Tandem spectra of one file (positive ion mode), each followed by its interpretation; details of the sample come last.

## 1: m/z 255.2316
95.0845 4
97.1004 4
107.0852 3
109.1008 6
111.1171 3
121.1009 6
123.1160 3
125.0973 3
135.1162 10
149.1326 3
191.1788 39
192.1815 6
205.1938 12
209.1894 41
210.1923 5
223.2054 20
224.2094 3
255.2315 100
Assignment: Composition C16H31O2+; not identified further. Class: Fatty Acyls. (p = 1.00). RT 472 s.
Peaks:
- m/z 95.0845 C7H11+
- m/z 97.1004 C7H13+
- m/z 107.0852 C8H11+
- m/z 109.1008 C8H13+
- m/z 111.1171 C8H15+
- m/z 121.1009 C9H13+
- m/z 123.1160 C9H15+
- m/z 125.0973 C8H13O+
- m/z 135.1162 C10H15+
- m/z 191.1788 C14H23+ (loss of C2H8O2)
- m/z 205.1938 C15H25+ (loss of CH6O2)
- m/z 209.1894 C14H25O+ (loss of C2H6O)
- m/z 223.2054 C15H27O+ (loss of CH4O)
- m/z 255.2315 precursor

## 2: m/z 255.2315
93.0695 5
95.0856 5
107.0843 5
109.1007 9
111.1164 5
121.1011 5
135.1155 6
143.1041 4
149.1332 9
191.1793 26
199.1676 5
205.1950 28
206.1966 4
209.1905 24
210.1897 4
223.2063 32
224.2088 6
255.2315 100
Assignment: Composition C16H31O2+; not identified further. Class: Fatty Acyls. (p = 1.00). RT 469 s.
Peaks:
- m/z 93.0695 C7H9+
- m/z 95.0856 C7H11+
- m/z 107.0843 C8H11+
- m/z 109.1007 C8H13+
- m/z 111.1164 C8H15+
- m/z 121.1011 C9H13+
- m/z 135.1155 C10H15+
- m/z 191.1793 C14H23+ (loss of C2H8O2)
- m/z 199.1676 C12H23O2+ (loss of C4H8)
- m/z 205.1950 C15H25+ (loss of CH6O2)
- m/z 209.1905 C14H25O+ (loss of C2H6O)
- m/z 223.2063 C15H27O+ (loss of CH4O)
- m/z 255.2315 precursor

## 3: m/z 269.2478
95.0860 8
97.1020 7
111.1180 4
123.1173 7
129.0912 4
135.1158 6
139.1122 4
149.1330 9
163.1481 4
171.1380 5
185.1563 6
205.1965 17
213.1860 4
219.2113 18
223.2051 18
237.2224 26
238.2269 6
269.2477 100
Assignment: Composition C17H33O2+; not identified further. Class: Fatty Acyls. (p = 1.00). RT 484 s.
Peaks:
- m/z 95.0860 C7H11+
- m/z 97.1020 C7H13+
- m/z 111.1180 C8H15+
- m/z 123.1173 C9H15+
- m/z 129.0912 C7H13O2+
- m/z 135.1158 C10H15+
- m/z 139.1122 C9H15O+
- m/z 171.1380 C10H19O2+ (loss of C7H14)
- m/z 205.1965 C15H25+ (loss of C2H8O2)
- m/z 213.1860 C13H25O2+ (loss of C4H8)
- m/z 219.2113 C16H27+ (loss of CH6O2)
- m/z 223.2051 C15H27O+ (loss of C2H6O)
- m/z 237.2224 C16H29O+ (loss of CH4O)
- m/z 269.2477 precursor

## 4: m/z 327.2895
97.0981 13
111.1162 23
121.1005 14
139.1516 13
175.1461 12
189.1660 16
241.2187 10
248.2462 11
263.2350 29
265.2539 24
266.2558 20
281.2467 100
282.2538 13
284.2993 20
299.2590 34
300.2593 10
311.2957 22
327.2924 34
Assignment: Composition C20H39O3+; not identified further. Class: Fatty Acyls. (p = 0.93). RT 465 s.
Possible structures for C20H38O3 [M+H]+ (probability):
- ethyl 8-oxooctadecanoate, CCCCCCCCCCC(=O)CCCCCCC(=O)OCC, p=6%
- ethyl 8-(3-octyloxiran-2-yl)octanoate, CCCCCCCCC1OC1CCCCCCCC(=O)OCC, p=4%
- other, p=90%
Peaks:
- m/z 111.1162 C8H15+
- m/z 121.1005 C9H13+
- m/z 263.2350 C18H31O+ (loss of C2H8O2)
- m/z 265.2539 C18H33O+ (loss of C2H6O2)
- m/z 281.2467 C18H33O2+ (loss of C2H6O)
- m/z 299.2590 C18H35O3+ (loss of C2H4)
- m/z 327.2924 precursor

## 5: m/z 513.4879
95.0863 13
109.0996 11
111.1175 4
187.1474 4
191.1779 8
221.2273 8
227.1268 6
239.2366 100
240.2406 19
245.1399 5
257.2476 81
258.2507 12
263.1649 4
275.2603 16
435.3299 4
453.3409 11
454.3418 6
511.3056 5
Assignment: Composition C32H65O4+; not identified further. (p = 0.96). RT 460 s.
Peaks:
- m/z 95.0863 C7H11+
- m/z 111.1175 C8H15+
- m/z 187.1474 C14H19+
- m/z 191.1779 C14H23+
- m/z 221.2273 C16H29+
- m/z 239.2366 C16H31O+
- m/z 257.2476 C16H33O2+
- m/z 275.2603 C16H35O3+

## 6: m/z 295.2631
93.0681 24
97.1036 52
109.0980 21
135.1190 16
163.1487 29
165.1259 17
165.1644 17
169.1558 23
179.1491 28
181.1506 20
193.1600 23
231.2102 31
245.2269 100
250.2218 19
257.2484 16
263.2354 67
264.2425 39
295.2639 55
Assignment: Composition C19H35O2+; not identified further. Class: Fatty Acyls. (p = 0.99). RT 495 s.
Peaks:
- m/z 163.1487 C12H19+
- m/z 165.1644 C12H21+
- m/z 193.1600 C13H21O+
- m/z 231.2102 C17H27+ (loss of C2H8O2)
- m/z 245.2269 C18H29+ (loss of CH6O2)
- m/z 257.2484 C16H33O2+ (loss of C3H2)
- m/z 263.2354 C18H31O+ (loss of CH4O)
- m/z 295.2639 precursor

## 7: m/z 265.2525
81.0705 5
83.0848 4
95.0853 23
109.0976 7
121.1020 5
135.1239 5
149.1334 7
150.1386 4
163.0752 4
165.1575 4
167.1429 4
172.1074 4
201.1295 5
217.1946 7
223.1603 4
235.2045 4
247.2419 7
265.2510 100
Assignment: Composition C18H33O+; not identified further. (p = 0.98). RT 469 s.
Peaks:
- m/z 81.0705 C6H9+
- m/z 83.0848 C6H11+
- m/z 95.0853 C7H11+
- m/z 121.1020 C9H13+
- m/z 149.1334 C11H17+
- m/z 167.1429 C11H19O+ (loss of C7H14)
- m/z 217.1946 C16H25+ (loss of C2H8O)
- m/z 235.2045 C16H27O+ (loss of C2H6)
- m/z 247.2419 C18H31+ (loss of H2O)
- m/z 265.2510 precursor

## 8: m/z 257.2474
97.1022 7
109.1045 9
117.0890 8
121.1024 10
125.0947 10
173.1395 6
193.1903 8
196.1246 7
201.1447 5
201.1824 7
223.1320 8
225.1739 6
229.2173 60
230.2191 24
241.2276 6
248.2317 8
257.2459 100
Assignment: [M+H]+ of C16H32O2: Ethyl myristate, CCCCCCCCCCCCCC(=O)OCC, or an isomer much like it. Class: Fatty Acyls. (p = 0.94). RT 490 s.
Possible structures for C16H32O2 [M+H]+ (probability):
- Ethyl myristate, CCCCCCCCCCCCCC(=O)OCC, p=43%
- other, p=57%
Peaks:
- m/z 97.1022 C7H13+
- m/z 121.1024 C9H13+
- m/z 125.0947 C8H13O+
- m/z 229.2173 C14H29O2+ (loss of C2H4)
- m/z 257.2459 precursor

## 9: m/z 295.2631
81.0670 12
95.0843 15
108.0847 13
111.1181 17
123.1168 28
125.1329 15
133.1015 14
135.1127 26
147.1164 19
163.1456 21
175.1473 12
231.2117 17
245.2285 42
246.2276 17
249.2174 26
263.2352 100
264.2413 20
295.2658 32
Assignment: Composition C19H35O2+; not identified further. Class: Fatty Acyls. (p = 0.99). RT 496 s.
Peaks:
- m/z 95.0843 C7H11+
- m/z 111.1181 C8H15+
- m/z 123.1168 C9H15+
- m/z 125.1329 C9H17+
- m/z 133.1015 C10H13+
- m/z 147.1164 C11H15+
- m/z 231.2117 C17H27+ (loss of C2H8O2)
- m/z 263.2352 C18H31O+ (loss of CH4O)
- m/z 295.2658 precursor

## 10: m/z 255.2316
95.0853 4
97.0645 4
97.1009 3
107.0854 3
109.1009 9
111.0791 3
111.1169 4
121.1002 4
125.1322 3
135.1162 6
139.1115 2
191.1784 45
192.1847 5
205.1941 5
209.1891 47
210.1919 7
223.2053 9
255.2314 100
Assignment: Composition C16H31O2+; not identified further. Class: Fatty Acyls. (p = 1.00). RT 470 s.
Peaks:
- m/z 95.0853 C7H11+
- m/z 97.0645 C6H9O+
- m/z 97.1009 C7H13+
- m/z 107.0854 C8H11+
- m/z 109.1009 C8H13+
- m/z 111.0791 C7H11O+
- m/z 111.1169 C8H15+
- m/z 121.1002 C9H13+
- m/z 125.1322 C9H17+
- m/z 135.1162 C10H15+
- m/z 139.1115 C9H15O+
- m/z 191.1784 C14H23+ (loss of C2H8O2)
- m/z 205.1941 C15H25+ (loss of CH6O2)
- m/z 209.1891 C14H25O+ (loss of C2H6O)
- m/z 223.2053 C15H27O+ (loss of CH4O)
- m/z 255.2314 precursor

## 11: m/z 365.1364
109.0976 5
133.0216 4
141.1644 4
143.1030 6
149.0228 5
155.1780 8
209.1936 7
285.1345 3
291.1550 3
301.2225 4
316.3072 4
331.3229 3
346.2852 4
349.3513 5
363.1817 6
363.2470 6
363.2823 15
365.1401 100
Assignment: Unknown. RT 486 s.

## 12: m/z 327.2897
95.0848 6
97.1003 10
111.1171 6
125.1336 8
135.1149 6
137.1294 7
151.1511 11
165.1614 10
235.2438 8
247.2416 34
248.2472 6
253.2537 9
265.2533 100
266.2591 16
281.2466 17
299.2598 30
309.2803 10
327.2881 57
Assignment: Composition C20H39O3+; not identified further. (p = 0.99). RT 472 s.
Peaks:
- m/z 95.0848 C7H11+
- m/z 97.1003 C7H13+
- m/z 111.1171 C8H15+
- m/z 125.1336 C9H17+
- m/z 235.2438 C17H31+ (loss of C3H8O3)
- m/z 247.2416 C18H31+ (loss of C2H8O3)
- m/z 253.2537 C17H33O+ (loss of C3H6O2)
- m/z 265.2533 C18H33O+ (loss of C2H6O2)
- m/z 281.2466 C18H33O2+ (loss of C2H6O)
- m/z 299.2598 C18H35O3+ (loss of C2H4)
- m/z 309.2803 C20H37O2+ (loss of H2O)
- m/z 327.2881 precursor

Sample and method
Source: Homo sapiens
MS platform: maXis
Preparation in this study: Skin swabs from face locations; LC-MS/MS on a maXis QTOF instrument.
Treatment: Colgate facial cleanser
Material: facial skin swab
Time: day 1, 4 hours after first use
Dataset: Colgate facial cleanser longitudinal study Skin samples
Tags: Facial cleanser, skin, temporal
